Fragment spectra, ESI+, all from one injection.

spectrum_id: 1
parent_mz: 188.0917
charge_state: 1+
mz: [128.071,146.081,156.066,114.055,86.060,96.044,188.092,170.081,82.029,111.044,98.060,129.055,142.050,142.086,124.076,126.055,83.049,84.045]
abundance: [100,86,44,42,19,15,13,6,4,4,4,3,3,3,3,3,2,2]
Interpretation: Composition C8H14NO4+; not identified further. Class: Organooxygen compounds. Elutes at 93 s.
Peak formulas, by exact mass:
  188.092 C8H14NO4+ precursor
  170.081 C8H12NO3+ (H2O lost)
  156.066 C7H10NO3+ (CH4O lost)
  146.081 C6H12NO3+ (C2H2O lost)
  128.071 C6H10NO2+ (C2H4O2 lost)
  114.055 C5H8NO2+ (C3H6O2 lost)
  111.044 C6H7O2+ (C2H7NO2 lost)
  96.044 C5H6NO+ (C3H8O3 lost)
  86.060 C4H8NO+
  82.029 C4H4NO+

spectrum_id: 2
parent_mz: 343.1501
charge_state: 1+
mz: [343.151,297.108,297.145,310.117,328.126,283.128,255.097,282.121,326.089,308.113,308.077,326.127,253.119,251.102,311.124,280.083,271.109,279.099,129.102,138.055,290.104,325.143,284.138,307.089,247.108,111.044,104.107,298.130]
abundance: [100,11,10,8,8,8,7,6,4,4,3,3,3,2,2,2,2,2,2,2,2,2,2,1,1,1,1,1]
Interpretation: C15H23N2O7+; most likely C15H22N2O7 as [M+H]+. No structure assigned. Class: Carboxylic acids and derivatives. Elutes at 49 s.
Peak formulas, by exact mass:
  343.151 C15H23N2O7+ precursor
  328.126 C14H20N2O7+•
  311.124 C14H19N2O6+ (CH4O lost)
  310.117 C14H18N2O6+•
  308.113 C15H18NO6+ (H2O + NH3 lost)
  297.145 C14H21N2O5+ (CH2O2 lost)
  297.108 C13H17N2O6+ (C2H6O lost)
  283.128 C13H19N2O5+ (C2H4O2 lost)
  282.121 C13H18N2O5+•
  255.097 C11H15N2O5+ (C4H8O2 lost)
  253.119 C12H17N2O4+ (C3H6O3 lost)
  251.102 C12H15N2O4+ (C3H8O3 lost)
  247.108 C13H15N2O3+ (C2H8O4 lost)
  138.055 C7H8NO2+
  129.102 C6H13N2O+
  111.044 C6H7O2+
  104.107 C5H14NO+

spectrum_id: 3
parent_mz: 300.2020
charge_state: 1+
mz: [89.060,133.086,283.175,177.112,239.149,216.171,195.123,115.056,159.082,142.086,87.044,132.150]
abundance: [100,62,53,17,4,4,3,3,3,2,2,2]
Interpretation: Best structure, with high confidence: Hexaethylene glycol, OCCOCCOCCOCCOCCOCCO (C12H26O7, [M+NH4]+). Elutes at 45 s.
Chance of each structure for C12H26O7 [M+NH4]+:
  Hexaethylene glycol, OCCOCCOCCOCCOCCOCCO, p=0.94
  not listed, p=0.06
Peak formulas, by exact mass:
  283.175 C12H27O7+ (NH3 lost)
  239.149 C10H23O6+ (*OCCOCCOCCOCCOCCO)
  133.086 C6H13O3+ (*CCOCCOCCO)
  89.060 C4H9O2+ (*CCOCCO)

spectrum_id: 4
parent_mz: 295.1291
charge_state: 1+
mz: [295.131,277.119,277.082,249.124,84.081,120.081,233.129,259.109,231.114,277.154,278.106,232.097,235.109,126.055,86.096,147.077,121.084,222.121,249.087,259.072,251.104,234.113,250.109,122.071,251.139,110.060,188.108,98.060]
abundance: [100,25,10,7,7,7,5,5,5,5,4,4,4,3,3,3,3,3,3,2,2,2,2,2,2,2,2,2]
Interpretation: Composition C14H19N2O5+; not identified further. Elutes at 74 s.
Peak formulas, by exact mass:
  295.131 C14H19N2O5+ precursor
  277.119 C14H17N2O4+ (H2O lost)
  251.139 C13H19N2O3+ (CO2 lost)
  251.104 C12H15N2O4+ (C2H4O lost)
  249.124 C13H17N2O3+ (CH2O2 lost)
  249.087 C12H13N2O4+ (C2H6O lost)
  235.109 C12H15N2O3+ (C2H4O2 lost)
  234.113 C13H16NO3+ (CH3NO2 lost)
  233.129 C13H17N2O2+ (CH2O3 lost)
  232.097 C13H14NO3+ (CH5NO2 lost)
  188.108 C12H14NO+
  147.077 C5H11N2O3+
  126.055 C6H8NO2+
  120.081 C8H10N+
  110.060 C6H8NO+
  98.060 C5H8NO+
  86.096 C5H12N+
  84.081 C5H10N+

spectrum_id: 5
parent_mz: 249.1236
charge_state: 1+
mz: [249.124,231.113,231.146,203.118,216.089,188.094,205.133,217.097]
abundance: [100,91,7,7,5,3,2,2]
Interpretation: C13H17N2O3+; most likely C13H16N2O3 as [M+H]+. No structure assigned. Elutes at 43 s.
Chance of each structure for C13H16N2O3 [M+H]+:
  Cc1c(N)c(O)c2c(C)c3n(c2c1O)CCC3O, p=0.05
  Cc1c(CO)c2c(n1C)C(=O)C=C(N(C)C)C2=O, p=0.05
  CC1=C(N2CC2)C(=O)C(CCO)=C(N2CC2)C1=O, p=0.03
  not listed, p=0.87
Peak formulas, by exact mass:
  249.124 C13H17N2O3+ precursor
  231.113 C13H15N2O2+ (H2O lost)
  203.118 C12H15N2O+ (CH2O2 lost)

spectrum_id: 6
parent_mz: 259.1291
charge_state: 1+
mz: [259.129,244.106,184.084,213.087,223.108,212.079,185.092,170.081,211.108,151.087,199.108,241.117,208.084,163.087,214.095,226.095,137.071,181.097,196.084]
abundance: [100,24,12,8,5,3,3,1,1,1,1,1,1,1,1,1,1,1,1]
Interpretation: C11H19N2O5+; most likely C11H18N2O5 as [M+H]+. No structure assigned. Elutes at 41 s.
Chance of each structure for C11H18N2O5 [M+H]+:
  aplysiapalythine C, CN=C1CC(O)(CO)CC(NCC(=O)O)=C1OC, p=0.29
  COC1=C(NC=C(O)CO)CC(O)(CO)CC1=N (in silico), p=0.06
  not listed, p=0.65
Peak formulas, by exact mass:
  259.129 C11H19N2O5+ precursor
  244.106 C10H16N2O5+•
  223.108 C11H15N2O3+ (2 H2O lost)
  213.087 C9H13N2O4+ (C2H6O lost)
  212.079 C9H12N2O4+•
  211.108 C10H15N2O3+ (CH4O2 lost)
  199.108 C9H15N2O3+ (C2H4O2 lost)
  185.092 C8H13N2O3+ (C3H6O2 lost)
  184.084 C8H12N2O3+•
  170.081 C8H12NO3+ (C3H7NO2 lost)
  163.087 C9H11N2O+ (C2H8O4 lost)
  151.087 C8H11N2O+

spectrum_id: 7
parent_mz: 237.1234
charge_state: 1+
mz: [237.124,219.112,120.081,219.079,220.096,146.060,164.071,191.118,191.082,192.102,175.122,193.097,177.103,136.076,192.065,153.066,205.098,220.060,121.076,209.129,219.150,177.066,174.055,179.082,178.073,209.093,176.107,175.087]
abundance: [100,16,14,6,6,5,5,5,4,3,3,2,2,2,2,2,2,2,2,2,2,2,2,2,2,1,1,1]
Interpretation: Composition C12H17N2O3+; not identified further. Elutes at 92 s.
Peak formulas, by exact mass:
  237.124 C12H17N2O3+ precursor
  220.096 C12H14NO3+ (NH3 lost)
  219.112 C12H15N2O2+ (H2O lost)
  209.129 C11H17N2O2+ (CO lost)
  209.093 C10H13N2O3+ (C2H4 lost)
  205.098 C11H13N2O2+ (CH4O lost)
  193.097 C10H13N2O2+ (C2H4O lost)
  192.102 C11H14NO2+ (CH3NO lost)
  192.065 C10H10NO3+ (C2H7N lost)
  191.118 C11H15N2O+ (CH2O2 lost)
  191.082 C10H11N2O2+ (C2H6O lost)
  179.082 C9H11N2O2+ (C3H6O lost)
  177.103 C10H13N2O+ (C2H4O2 lost)
  177.066 C9H9N2O2+ (C3H8O lost)
  176.107 C11H14NO+ (CH3NO2 lost)
  175.122 C11H15N2+ (CH2O3 lost)
  175.087 C10H11N2O+ (C2H6O2 lost)
  174.055 C10H8NO2+ (C2H9NO lost)
  164.071 C9H10NO2+ (C3H7NO lost)
  153.066 C7H9N2O2+ (C5H8O lost)
  146.060 C9H8NO+ (C3H9NO2 lost)
  136.076 C8H10NO+
  121.076 C7H9N2+
  120.081 C8H10N+

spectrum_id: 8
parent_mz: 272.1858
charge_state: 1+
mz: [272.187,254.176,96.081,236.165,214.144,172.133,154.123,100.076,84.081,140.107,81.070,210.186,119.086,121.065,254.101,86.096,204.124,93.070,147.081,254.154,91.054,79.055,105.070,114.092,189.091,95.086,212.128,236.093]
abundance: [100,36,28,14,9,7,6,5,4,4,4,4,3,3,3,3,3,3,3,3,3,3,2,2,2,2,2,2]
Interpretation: Composition C14H26NO4+; not identified further. Elutes at 42 s.
Peak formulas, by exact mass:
  272.187 C14H26NO4+ precursor
  254.176 C14H24NO3+ (H2O lost)
  236.165 C14H22NO2+ (2 H2O lost)
  214.144 C11H20NO3+ (C3H6O lost)
  212.128 C11H18NO3+ (C3H8O lost)
  210.186 C13H24NO+ (CH2O3 lost)
  204.124 C9H18NO4+ (C5H8 lost)
  172.133 C9H18NO2+
  154.123 C9H16NO+
  147.081 C10H11O+
  140.107 C8H14NO+
  121.065 C8H9O+
  119.086 C9H11+
  114.092 C6H12NO+
  105.070 C8H9+
  100.076 C5H10NO+
  96.081 C6H10N+
  95.086 C7H11+
  93.070 C7H9+
  91.054 C7H7+
  86.096 C5H12N+
  84.081 C5H10N+
  81.070 C6H9+
  79.055 C6H7+

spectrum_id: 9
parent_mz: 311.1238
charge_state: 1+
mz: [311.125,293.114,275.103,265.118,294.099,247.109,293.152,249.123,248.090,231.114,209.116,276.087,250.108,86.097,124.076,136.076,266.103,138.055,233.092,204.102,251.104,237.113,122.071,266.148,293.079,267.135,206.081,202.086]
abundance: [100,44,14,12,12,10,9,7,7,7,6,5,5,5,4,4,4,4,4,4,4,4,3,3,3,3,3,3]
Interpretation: C14H19N2O6+; most likely C14H18N2O6 as [M+H]+. No structure assigned. Elutes at 65 s.
Peak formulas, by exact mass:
  311.125 C14H19N2O6+ precursor
  293.114 C14H17N2O5+ (H2O lost)
  276.087 C14H14NO5+ (H2O + NH3 lost)
  275.103 C14H15N2O4+ (2 H2O lost)
  267.135 C13H19N2O4+ (CO2 lost)
  266.103 C13H16NO5+ (CH3NO lost)
  265.118 C13H17N2O4+ (CH2O2 lost)
  250.108 C13H16NO4+ (CH3NO2 lost)
  249.123 C13H17N2O3+ (CH2O3 lost)
  247.109 C13H15N2O3+ (CH2O2 + H2O lost)
  237.113 C13H17O4+ (CH2N2O2 lost)
  233.092 C12H13N2O3+ (C2H6O3 lost)
  231.114 C13H15N2O2+ (CH4O4 lost)
  206.081 C11H12NO3+
  204.102 C12H14NO2+
  202.086 C12H12NO2+
  138.055 C7H8NO2+
  136.076 C8H10NO+
  124.076 C7H10NO+
  86.097 C5H12N+

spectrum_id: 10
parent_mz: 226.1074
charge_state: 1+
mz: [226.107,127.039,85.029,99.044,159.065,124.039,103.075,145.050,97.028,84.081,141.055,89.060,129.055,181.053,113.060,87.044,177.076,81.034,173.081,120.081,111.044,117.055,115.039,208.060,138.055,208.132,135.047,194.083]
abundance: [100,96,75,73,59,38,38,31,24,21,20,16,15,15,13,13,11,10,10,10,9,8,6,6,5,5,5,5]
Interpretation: Best formula C11H15NO4 as [M+H]+; not identified further. Elutes at 58 s.
Peak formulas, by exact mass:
  226.107 C11H16NO4+ precursor
  173.081 C8H13O4+ (C3H3N lost)
  159.065 C7H11O4+ (C4H5N lost)
  145.050 C6H9O4+ (C5H7N lost)
  141.055 C7H9O3+ (C4H7NO lost)
  138.055 C7H8NO2+ (C4H8O2 lost)
  129.055 C6H9O3+ (C5H7NO lost)
  127.039 C6H7O3+ (C5H9NO lost)
  124.039 C6H6NO2+
  120.081 C8H10N+
  117.055 C5H9O3+
  115.039 C5H7O3+
  113.060 C6H9O2+
  111.044 C6H7O2+
  103.075 C5H11O2+
  99.044 C5H7O2+
  97.028 C5H5O2+
  89.060 C4H9O2+
  87.044 C4H7O2+
  85.029 C4H5O2+
  84.081 C5H10N+
  81.034 C5H5O+

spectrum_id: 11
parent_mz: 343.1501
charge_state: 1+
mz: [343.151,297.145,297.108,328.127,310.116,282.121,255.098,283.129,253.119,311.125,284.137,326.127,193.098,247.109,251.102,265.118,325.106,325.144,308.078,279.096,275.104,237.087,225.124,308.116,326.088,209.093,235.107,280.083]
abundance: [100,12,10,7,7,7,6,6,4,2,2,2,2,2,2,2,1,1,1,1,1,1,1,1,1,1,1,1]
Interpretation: C15H23N2O7+; most likely C15H22N2O7 as [M+H]+. No structure assigned. Class: Carboxylic acids and derivatives. Elutes at 74 s.
Peak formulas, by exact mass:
  343.151 C15H23N2O7+ precursor
  328.127 C14H20N2O7+•
  311.125 C14H19N2O6+ (CH4O lost)
  310.116 C14H18N2O6+•
  297.145 C14H21N2O5+ (CH2O2 lost)
  297.108 C13H17N2O6+ (C2H6O lost)
  284.137 C13H20N2O5+•
  283.129 C13H19N2O5+ (C2H4O2 lost)
  282.121 C13H18N2O5+•
  280.083 C13H14NO6+ (C2H9NO lost)
  275.104 C14H15N2O4+ (CH8O3 lost)
  265.118 C13H17N2O4+ (C2H6O3 lost)
  255.098 C11H15N2O5+ (C4H8O2 lost)
  253.119 C12H17N2O4+ (C3H6O3 lost)
  251.102 C12H15N2O4+ (C3H8O3 lost)
  247.109 C13H15N2O3+ (C2H8O4 lost)
  237.087 C11H13N2O4+
  235.107 C12H15N2O3+
  225.124 C11H17N2O3+
  209.093 C10H13N2O3+
  193.098 C10H13N2O2+

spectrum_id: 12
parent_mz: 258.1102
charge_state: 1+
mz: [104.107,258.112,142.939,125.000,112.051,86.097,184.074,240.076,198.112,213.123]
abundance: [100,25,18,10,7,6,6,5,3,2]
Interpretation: Composition C8H21NO6P+; not identified further. Elutes at 50 s.
Peak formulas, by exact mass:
  258.112 C8H21NO6P+ precursor
  184.074 C5H15NO4P+ (C3H6O2 lost)
  125.000 C2H6O4P+
  104.107 C5H14NO+
  86.097 C5H12N+

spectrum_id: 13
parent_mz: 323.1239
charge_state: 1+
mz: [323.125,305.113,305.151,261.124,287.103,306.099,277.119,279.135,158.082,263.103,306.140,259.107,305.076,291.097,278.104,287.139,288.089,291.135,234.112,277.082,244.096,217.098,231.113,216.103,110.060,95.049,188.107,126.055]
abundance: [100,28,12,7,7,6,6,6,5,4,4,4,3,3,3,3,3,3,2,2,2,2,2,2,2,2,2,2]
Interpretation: Composition C15H19N2O6+; not identified further. Elutes at 67 s.
Peak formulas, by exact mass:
  323.125 C15H19N2O6+ precursor
  305.113 C15H17N2O5+ (H2O lost)
  291.097 C14H15N2O5+ (CH4O lost)
  287.103 C15H15N2O4+ (2 H2O lost)
  279.135 C14H19N2O4+ (CO2 lost)
  277.119 C14H17N2O4+ (CH2O2 lost)
  277.082 C13H13N2O5+ (C2H6O lost)
  263.103 C13H15N2O4+ (C2H4O2 lost)
  261.124 C14H17N2O3+ (CH2O3 lost)
  259.107 C14H15N2O3+ (CH2O2 + H2O lost)
  244.096 C14H14NO3+ (CH5NO3 lost)
  234.112 C13H16NO3+ (C2H3NO3 lost)
  231.113 C13H15N2O2+ (C2H4O4 lost)
  188.107 C12H14NO+
  158.082 C7H12NO3+
  126.055 C6H8NO2+
  110.060 C6H8NO+
  95.049 C6H7O+

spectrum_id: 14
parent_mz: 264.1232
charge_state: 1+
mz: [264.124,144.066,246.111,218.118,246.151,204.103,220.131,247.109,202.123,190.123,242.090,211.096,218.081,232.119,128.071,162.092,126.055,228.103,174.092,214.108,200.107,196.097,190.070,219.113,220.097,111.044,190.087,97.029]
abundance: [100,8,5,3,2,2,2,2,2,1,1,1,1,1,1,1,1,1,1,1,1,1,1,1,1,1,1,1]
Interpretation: Composition C14H18NO4+; not identified further. Elutes at 61 s.
Peak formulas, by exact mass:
  264.124 C14H18NO4+ precursor
  228.103 C14H14NO2+ (2 H2O lost)
  220.097 C12H14NO3+ (C2H4O lost)
  218.118 C13H16NO2+ (CH2O2 lost)
  218.081 C12H12NO3+ (C2H6O lost)
  214.108 C10H16NO4+ (C4H2 lost)
  211.096 C11H15O4+ (C3H3N lost)
  204.103 C12H14NO2+ (C2H4O2 lost)
  202.123 C13H16NO+ (CH2O3 lost)
  200.107 C13H14NO+ (CH2O2 + H2O lost)
  196.097 C10H14NO3+ (C4H4O lost)
  190.123 C12H16NO+ (C2H2O3 lost)
  190.087 C11H12NO2+ (C3H6O2 lost)
  174.092 C11H12NO+ (C3H6O3 lost)
  162.092 C10H12NO+
  144.066 C6H10NO3+
  128.071 C6H10NO2+
  126.055 C6H8NO2+
  111.044 C6H7O2+
  97.029 C5H5O2+

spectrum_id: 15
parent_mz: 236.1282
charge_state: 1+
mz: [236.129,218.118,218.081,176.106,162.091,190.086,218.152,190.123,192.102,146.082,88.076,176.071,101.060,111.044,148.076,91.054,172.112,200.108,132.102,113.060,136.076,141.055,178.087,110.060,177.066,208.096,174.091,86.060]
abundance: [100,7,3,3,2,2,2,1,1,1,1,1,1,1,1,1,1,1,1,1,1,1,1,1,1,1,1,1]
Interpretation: Composition C13H18NO3+; not identified further. Elutes at 67 s.
Peak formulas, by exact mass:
  236.129 C13H18NO3+ precursor
  218.118 C13H16NO2+ (H2O lost)
  208.096 C11H14NO3+ (C2H4 lost)
  200.108 C13H14NO+ (2 H2O lost)
  192.102 C11H14NO2+ (C2H4O lost)
  190.123 C12H16NO+ (CH2O2 lost)
  190.086 C11H12NO2+ (C2H6O lost)
  178.087 C10H12NO2+ (C3H6O lost)
  176.106 C11H14NO+ (C2H4O2 lost)
  176.071 C10H10NO2+ (C3H8O lost)
  174.091 C11H12NO+ (C2H6O2 lost)
  172.112 C12H14N+ (CH2O2 + H2O lost)
  162.091 C10H12NO+ (C3H6O2 lost)
  148.076 C9H10NO+ (C4H8O2 lost)
  146.082 C6H12NO3+ (C7H6 lost)
  141.055 C7H9O3+ (C6H9N lost)
  136.076 C8H10NO+
  132.102 C6H14NO2+
  113.060 C6H9O2+
  111.044 C6H7O2+
  110.060 C6H8NO+
  101.060 C5H9O2+
  91.054 C7H7+
  88.076 C4H10NO+
  86.060 C4H8NO+

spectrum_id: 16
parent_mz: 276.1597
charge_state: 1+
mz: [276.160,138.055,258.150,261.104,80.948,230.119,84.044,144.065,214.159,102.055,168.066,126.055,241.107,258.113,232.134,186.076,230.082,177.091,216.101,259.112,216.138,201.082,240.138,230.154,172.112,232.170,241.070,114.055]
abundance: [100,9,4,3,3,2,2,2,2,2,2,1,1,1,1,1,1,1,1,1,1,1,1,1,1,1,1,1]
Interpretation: Composition C16H22NO3+; not identified further. Elutes at 46 s.
Peak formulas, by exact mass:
  276.160 C16H22NO3+ precursor
  258.150 C16H20NO2+ (H2O lost)
  240.138 C16H18NO+ (2 H2O lost)
  232.170 C15H22NO+ (CO2 lost)
  232.134 C14H18NO2+ (C2H4O lost)
  230.154 C15H20NO+ (CH2O2 lost)
  230.119 C14H16NO2+ (C2H6O lost)
  216.138 C14H18NO+ (C2H4O2 lost)
  216.101 C13H14NO2+ (C3H8O lost)
  214.159 C15H20N+ (CH2O3 lost)
  177.091 C11H13O2+ (C5H9NO lost)
  172.112 C12H14N+
  168.066 C8H10NO3+
  144.065 C6H10NO3+
  138.055 C7H8NO2+
  126.055 C6H8NO2+
  114.055 C5H8NO2+
  102.055 C4H8NO2+
  84.044 C4H6NO+

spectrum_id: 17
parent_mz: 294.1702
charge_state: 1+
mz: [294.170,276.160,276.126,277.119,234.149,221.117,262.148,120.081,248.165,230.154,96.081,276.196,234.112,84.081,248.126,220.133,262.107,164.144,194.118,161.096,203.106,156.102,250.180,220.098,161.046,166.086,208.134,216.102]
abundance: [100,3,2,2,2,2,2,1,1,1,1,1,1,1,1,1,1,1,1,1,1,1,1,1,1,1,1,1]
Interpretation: Composition C16H24NO4+; not identified further. Elutes at 43 s.
Peak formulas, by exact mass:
  294.170 C16H24NO4+ precursor
  276.160 C16H22NO3+ (H2O lost)
  250.180 C15H24NO2+ (CO2 lost)
  248.165 C15H22NO2+ (CH2O2 lost)
  234.149 C14H20NO2+ (C2H4O2 lost)
  234.112 C13H16NO3+ (C3H8O lost)
  230.154 C15H20NO+ (CH2O2 + H2O lost)
  221.117 C13H17O3+ (C3H7NO lost)
  220.133 C13H18NO2+ (C3H6O2 lost)
  216.102 C13H14NO2+ (C3H10O2 lost)
  208.134 C12H18NO2+ (C4H6O2 lost)
  203.106 C13H15O2+ (C3H9NO2 lost)
  194.118 C11H16NO2+
  166.086 C9H12NO2+
  164.144 C11H18N+
  161.096 C11H13O+
  156.102 C8H14NO2+
  120.081 C8H10N+
  96.081 C6H10N+
  84.081 C5H10N+

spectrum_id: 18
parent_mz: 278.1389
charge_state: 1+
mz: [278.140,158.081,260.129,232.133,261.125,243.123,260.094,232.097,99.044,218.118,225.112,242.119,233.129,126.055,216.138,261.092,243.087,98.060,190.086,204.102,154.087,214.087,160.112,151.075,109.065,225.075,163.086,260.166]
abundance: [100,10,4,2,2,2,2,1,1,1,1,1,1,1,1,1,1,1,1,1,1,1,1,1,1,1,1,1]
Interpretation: Composition C15H20NO4+; not identified further. Elutes at 66 s.
Peak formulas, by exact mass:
  278.140 C15H20NO4+ precursor
  260.129 C15H18NO3+ (H2O lost)
  232.133 C14H18NO2+ (CH2O2 lost)
  232.097 C13H14NO3+ (C2H6O lost)
  225.112 C12H17O4+ (C3H3N lost)
  218.118 C13H16NO2+ (C2H4O2 lost)
  216.138 C14H18NO+ (CH2O3 lost)
  214.087 C13H12NO2+ (C2H8O2 lost)
  204.102 C12H14NO2+ (C3H6O2 lost)
  190.086 C11H12NO2+ (C4H8O2 lost)
  160.112 C11H14N+
  158.081 C7H12NO3+
  154.087 C8H12NO2+
  151.075 C9H11O2+
  126.055 C6H8NO2+
  109.065 C7H9O+
  99.044 C5H7O2+
  98.060 C5H8NO+

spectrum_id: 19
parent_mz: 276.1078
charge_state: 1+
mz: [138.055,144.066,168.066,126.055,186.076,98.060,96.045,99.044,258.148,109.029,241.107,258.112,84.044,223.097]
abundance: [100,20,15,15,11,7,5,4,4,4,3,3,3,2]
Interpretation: Composition C11H18NO7+; not identified further. Class: Organooxygen compounds. Elutes at 91 s.
Peak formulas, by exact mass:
  186.076 C8H12NO4+ (C3H6O3 lost)
  168.066 C8H10NO3+
  144.066 C6H10NO3+
  138.055 C7H8NO2+
  126.055 C6H8NO2+
  98.060 C5H8NO+
  96.045 C5H6NO+

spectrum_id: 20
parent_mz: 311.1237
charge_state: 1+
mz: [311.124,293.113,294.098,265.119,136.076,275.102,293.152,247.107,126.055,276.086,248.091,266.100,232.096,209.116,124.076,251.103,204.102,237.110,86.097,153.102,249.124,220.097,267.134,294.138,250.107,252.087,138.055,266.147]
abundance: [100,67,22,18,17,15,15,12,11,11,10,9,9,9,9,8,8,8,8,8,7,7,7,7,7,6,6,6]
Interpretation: C14H19N2O6+; most likely C14H18N2O6 as [M+H]+. No structure assigned. Elutes at 98 s.
Peak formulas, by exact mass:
  311.124 C14H19N2O6+ precursor
  294.098 C14H16NO6+ (NH3 lost)
  293.113 C14H17N2O5+ (H2O lost)
  276.086 C14H14NO5+ (H2O + NH3 lost)
  275.102 C14H15N2O4+ (2 H2O lost)
  267.134 C13H19N2O4+ (CO2 lost)
  265.119 C13H17N2O4+ (CH2O2 lost)
  252.087 C12H14NO5+ (C2H5NO lost)
  251.103 C12H15N2O4+ (C2H4O2 lost)
  250.107 C13H16NO4+ (CH3NO2 lost)
  249.124 C13H17N2O3+ (CH2O3 lost)
  247.107 C13H15N2O3+ (CH2O2 + H2O lost)
  232.096 C13H14NO3+ (CH5NO3 lost)
  220.097 C12H14NO3+ (C2H5NO3 lost)
  204.102 C12H14NO2+
  153.102 C8H13N2O+
  138.055 C7H8NO2+
  136.076 C8H10NO+
  126.055 C6H8NO2+
  124.076 C7H10NO+
  86.097 C5H12N+

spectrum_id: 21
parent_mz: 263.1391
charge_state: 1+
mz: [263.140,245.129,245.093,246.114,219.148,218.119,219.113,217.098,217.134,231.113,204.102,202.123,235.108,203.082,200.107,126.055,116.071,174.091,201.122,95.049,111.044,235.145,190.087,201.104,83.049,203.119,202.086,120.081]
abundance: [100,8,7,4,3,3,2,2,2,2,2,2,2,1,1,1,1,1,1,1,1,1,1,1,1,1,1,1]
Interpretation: Composition C14H19N2O3+; not identified further. Elutes at 68 s.
Peak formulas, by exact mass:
  263.140 C14H19N2O3+ precursor
  245.129 C14H17N2O2+ (H2O lost)
  235.145 C13H19N2O2+ (CO lost)
  235.108 C12H15N2O3+ (C2H4 lost)
  231.113 C13H15N2O2+ (CH4O lost)
  219.113 C12H15N2O2+ (C2H4O lost)
  217.134 C13H17N2O+ (CH2O2 lost)
  217.098 C12H13N2O2+ (C2H6O lost)
  204.102 C12H14NO2+ (C2H5NO lost)
  203.082 C11H11N2O2+ (C3H8O lost)
  202.123 C13H16NO+ (CH3NO2 lost)
  202.086 C12H12NO2+ (C2H7NO lost)
  200.107 C13H14NO+ (CH5NO2 lost)
  190.087 C11H12NO2+ (C3H7NO lost)
  174.091 C11H12NO+ (C3H7NO2 lost)
  126.055 C6H8NO2+
  120.081 C8H10N+
  116.071 C5H10NO2+
  111.044 C6H7O2+
  95.049 C6H7O+
  83.049 C5H7O+

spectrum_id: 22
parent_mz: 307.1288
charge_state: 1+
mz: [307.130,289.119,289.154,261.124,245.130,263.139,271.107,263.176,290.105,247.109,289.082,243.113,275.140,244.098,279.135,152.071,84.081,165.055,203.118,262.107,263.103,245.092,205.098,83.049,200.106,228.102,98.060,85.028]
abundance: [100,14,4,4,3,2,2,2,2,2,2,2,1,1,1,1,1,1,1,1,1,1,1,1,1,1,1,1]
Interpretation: Composition C15H19N2O5+; not identified further. Elutes at 64 s.
Peak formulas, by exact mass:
  307.130 C15H19N2O5+ precursor
  289.119 C15H17N2O4+ (H2O lost)
  279.135 C14H19N2O4+ (CO lost)
  271.107 C15H15N2O3+ (2 H2O lost)
  263.139 C14H19N2O3+ (CO2 lost)
  263.103 C13H15N2O4+ (C2H4O lost)
  262.107 C14H16NO4+ (CH3NO lost)
  261.124 C14H17N2O3+ (CH2O2 lost)
  245.092 C13H13N2O3+ (C2H6O2 lost)
  244.098 C14H14NO3+ (CH5NO2 lost)
  243.113 C14H15N2O2+ (CH2O2 + H2O lost)
  228.102 C14H14NO2+ (CH5NO3 lost)
  203.118 C12H15N2O+
  200.106 C13H14NO+
  165.055 C9H9O3+
  152.071 C8H10NO2+
  98.060 C5H8NO+
  85.028 C4H5O2+
  84.081 C5H10N+
  83.049 C5H7O+

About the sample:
Source given for the study: Ocean Environmental Samples
Mass spectrometer: Q Exactive
Study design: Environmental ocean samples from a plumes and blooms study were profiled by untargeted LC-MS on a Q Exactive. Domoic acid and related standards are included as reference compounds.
Method: Q Exactive LC-MS
Project: 220420 PlumesBlooms EnvMetabOrbi
Keywords: Ocean
MassIVE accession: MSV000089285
